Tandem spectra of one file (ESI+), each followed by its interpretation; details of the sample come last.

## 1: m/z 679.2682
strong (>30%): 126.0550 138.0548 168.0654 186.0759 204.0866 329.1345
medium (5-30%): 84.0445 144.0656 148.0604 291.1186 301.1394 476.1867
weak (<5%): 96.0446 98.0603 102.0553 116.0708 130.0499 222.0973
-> (NAG)(anNAM)-Ae, C27H42N4O16, [M+H]+, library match (level 2). SMILES CC(=O)NC1C(OC2C3COC(O3)C(NC(C)=O)C2OC(C)C(=O)NC(C)C(=O)NC(CCC(=O)O)C(=O)O)OC(CO)C(O)C1O. Retention time: 2.7 min.

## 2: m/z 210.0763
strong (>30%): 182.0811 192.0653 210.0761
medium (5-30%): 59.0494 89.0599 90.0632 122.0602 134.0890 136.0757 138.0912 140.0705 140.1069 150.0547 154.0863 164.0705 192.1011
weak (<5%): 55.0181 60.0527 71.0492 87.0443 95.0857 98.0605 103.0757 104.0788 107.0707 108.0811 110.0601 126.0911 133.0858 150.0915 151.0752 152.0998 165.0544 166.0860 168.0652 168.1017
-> Ion formula C10H12NO4+; adduct and structure open. Retention time: 2.8 min.

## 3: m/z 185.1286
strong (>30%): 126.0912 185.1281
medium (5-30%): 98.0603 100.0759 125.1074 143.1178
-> Ion formula C9H17N2O2+; adduct and structure open. Retention time: 2.7 min.

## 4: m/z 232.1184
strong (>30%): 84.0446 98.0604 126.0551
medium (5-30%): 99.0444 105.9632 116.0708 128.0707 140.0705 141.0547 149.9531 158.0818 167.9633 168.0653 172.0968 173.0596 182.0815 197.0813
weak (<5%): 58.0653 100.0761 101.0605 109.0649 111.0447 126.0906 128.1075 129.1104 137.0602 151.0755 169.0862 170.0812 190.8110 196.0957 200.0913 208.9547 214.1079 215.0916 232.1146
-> Ion C10H18NO5+, likely [M+H]+ of C10H17NO5; structure open. Retention time: 2.6 min.

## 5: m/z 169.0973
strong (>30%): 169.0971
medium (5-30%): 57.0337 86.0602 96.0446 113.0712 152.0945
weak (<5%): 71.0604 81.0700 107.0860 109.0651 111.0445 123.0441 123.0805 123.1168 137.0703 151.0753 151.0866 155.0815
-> Ion C8H13N2O2+, likely [M+H]+ of C8H12N2O2; structure open. Retention time: 2.6 min.

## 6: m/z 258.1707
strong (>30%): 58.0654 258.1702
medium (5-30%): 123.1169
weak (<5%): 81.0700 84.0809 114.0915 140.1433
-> Ion formula C13H24NO4+; adduct and structure open. Retention time: 2.6 min.

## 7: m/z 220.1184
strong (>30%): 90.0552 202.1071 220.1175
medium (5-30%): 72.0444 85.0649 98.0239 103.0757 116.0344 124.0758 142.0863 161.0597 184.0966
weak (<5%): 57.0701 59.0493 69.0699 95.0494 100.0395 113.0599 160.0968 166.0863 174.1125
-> C9H17NO5, seen as [M+H]+. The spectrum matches pantothenic acid, CC(C)(CO)C(O)C(=O)NCCC(=O)O (MSI level 2). Isomers are not excluded. Retention time: 2.6 min.

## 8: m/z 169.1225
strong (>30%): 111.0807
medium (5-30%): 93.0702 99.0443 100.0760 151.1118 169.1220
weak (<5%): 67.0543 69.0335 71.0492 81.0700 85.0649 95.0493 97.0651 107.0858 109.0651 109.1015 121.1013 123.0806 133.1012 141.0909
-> Ion formula C10H17O2+; adduct and structure open. Retention time: 2.7 min.

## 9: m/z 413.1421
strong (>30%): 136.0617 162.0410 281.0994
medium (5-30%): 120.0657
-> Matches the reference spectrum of N6-Threonylcarbamoyladenosine. Formula C15H20N6O8, ion [M+H]+, structure CC(O)C(NC(=O)Nc1ncnc2c1ncn2C1OC(CO)C(O)C1O)C(=O)O. Retention time: 2.8 min.

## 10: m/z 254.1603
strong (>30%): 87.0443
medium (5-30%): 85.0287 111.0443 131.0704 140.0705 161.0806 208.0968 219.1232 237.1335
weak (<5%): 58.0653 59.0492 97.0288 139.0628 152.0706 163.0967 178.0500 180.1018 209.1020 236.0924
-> Ion formula probably C10H24NO6+. Retention time: 2.6 min.

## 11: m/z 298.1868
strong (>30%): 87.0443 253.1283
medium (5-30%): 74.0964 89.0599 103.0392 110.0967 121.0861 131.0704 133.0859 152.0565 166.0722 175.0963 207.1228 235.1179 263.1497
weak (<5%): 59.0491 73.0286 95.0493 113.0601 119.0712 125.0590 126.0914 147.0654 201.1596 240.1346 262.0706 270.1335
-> Ion C12H28NO7+, likely [M+NH4]+ of C12H24O7; structure open. Retention time: 2.8 min.
Ranked candidates for C12H24O7 [M+NH4]+: CCOC(=O)COCCOCCOCCOCCO, p=48%; other, p=52%

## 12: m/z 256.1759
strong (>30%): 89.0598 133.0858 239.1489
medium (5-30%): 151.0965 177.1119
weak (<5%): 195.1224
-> Best structure, with high confidence: pentaethylene glycol, OCCOCCOCCOCCOCCO (C10H22O6, [M+NH4]+). Likely class: Organooxygen compounds. Retention time: 2.7 min.
Ranked candidates for C10H22O6 [M+NH4]+: pentaethylene glycol, OCCOCCOCCOCCOCCO, p=91%; other, p=9%

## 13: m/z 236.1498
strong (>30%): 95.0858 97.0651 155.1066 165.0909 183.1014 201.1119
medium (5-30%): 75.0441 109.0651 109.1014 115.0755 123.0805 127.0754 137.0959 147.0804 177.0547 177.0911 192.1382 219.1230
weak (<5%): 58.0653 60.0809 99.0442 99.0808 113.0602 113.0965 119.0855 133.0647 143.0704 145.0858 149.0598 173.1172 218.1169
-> Ion C10H22NO5+, likely [M+NH4]+ of C10H18O5; structure open. Retention time: 2.8 min.

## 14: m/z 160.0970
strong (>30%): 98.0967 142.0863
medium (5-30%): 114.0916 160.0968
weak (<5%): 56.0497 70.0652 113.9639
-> Ion C7H14NO3+, likely [M+H]+ of C7H13NO3; structure open. Retention time: 2.7 min.
Ranked candidates for C7H13NO3 [M+H]+: 7-amino-3-oxoheptanoic acid, NCCCCC(=O)CC(=O)O, p=10%; other, p=90%

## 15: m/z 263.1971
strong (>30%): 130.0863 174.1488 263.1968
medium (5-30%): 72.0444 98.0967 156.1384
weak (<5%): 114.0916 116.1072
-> Ion C12H27N2O4+, likely [M+H]+ of C12H26N2O4; structure open. Retention time: 2.6 min.

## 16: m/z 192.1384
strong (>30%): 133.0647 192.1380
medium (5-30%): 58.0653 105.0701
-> Ion formula C12H18NO+; adduct and structure open. Retention time: 2.8 min.
Ranked candidates for C12H18NO [M]+: (4-acetylphenyl)methyl-trimethylazanium, CC(=O)c1ccc(C[N+](C)(C)C)cc1, p=30%; other, p=70%

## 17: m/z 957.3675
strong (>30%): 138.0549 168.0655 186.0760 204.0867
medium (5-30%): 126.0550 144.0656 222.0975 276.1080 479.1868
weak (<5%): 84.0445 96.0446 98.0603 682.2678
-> Ion formula C38H61N4O24+; adduct and structure open. Retention time: 2.6 min.
Ranked candidates: CC(=O)NC1C(OC2C(CO)OC(OC3C(CO)OC(OC4C5COC(O5)C(NC(C)=O)C4OC(C)C(=O)O)C(NC(C)=O)C3O)C(NC(C)=O)C2OC(C)C(=O)O)OC(CO)C(O)C1O as [M+H]+, p=27%; opyranose, CC(=O)NC1C(OC2C(CO)OC(OC3C(CO)OC(OC4C(CO)OC(O)C(NC(C)=O)C4OC(C)C(=O)O)C(NC(C)=O)C3O)C(NC(C)=O)C2OC(C)C(=O)O)OC(CO)C(O)C1O as [M+H-H2O]+, p=11%; CC(=O)NC1C(O)OC(CO)C(OC2OC(CO)C(OC3OC(CO)C(OC4OC(CO)C(O)C(OC(C)C(=O)O)C4NC(C)=O)C(O)C3NC(C)=O)C(OC(C)C(=O)O)C2NC(C)=O)C1O as [M+H-H2O]+, p=8%; other, p=54%

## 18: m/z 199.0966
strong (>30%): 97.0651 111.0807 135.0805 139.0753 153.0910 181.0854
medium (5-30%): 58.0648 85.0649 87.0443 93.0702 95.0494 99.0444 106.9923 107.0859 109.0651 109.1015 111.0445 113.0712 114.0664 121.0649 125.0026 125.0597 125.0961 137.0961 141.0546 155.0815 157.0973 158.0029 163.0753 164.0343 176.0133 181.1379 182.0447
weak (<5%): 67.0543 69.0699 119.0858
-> Ion formula C10H15O4+; adduct and structure open. Retention time: 2.7 min.

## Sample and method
Study organism: Cyanobacteria
Acquired on: Q Exactive
Study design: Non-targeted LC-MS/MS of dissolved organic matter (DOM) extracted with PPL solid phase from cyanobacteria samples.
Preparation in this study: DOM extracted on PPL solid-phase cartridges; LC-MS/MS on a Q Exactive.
Material: dissolved organic matter PPL extract
Extract: PPL solid phase extraction
Study: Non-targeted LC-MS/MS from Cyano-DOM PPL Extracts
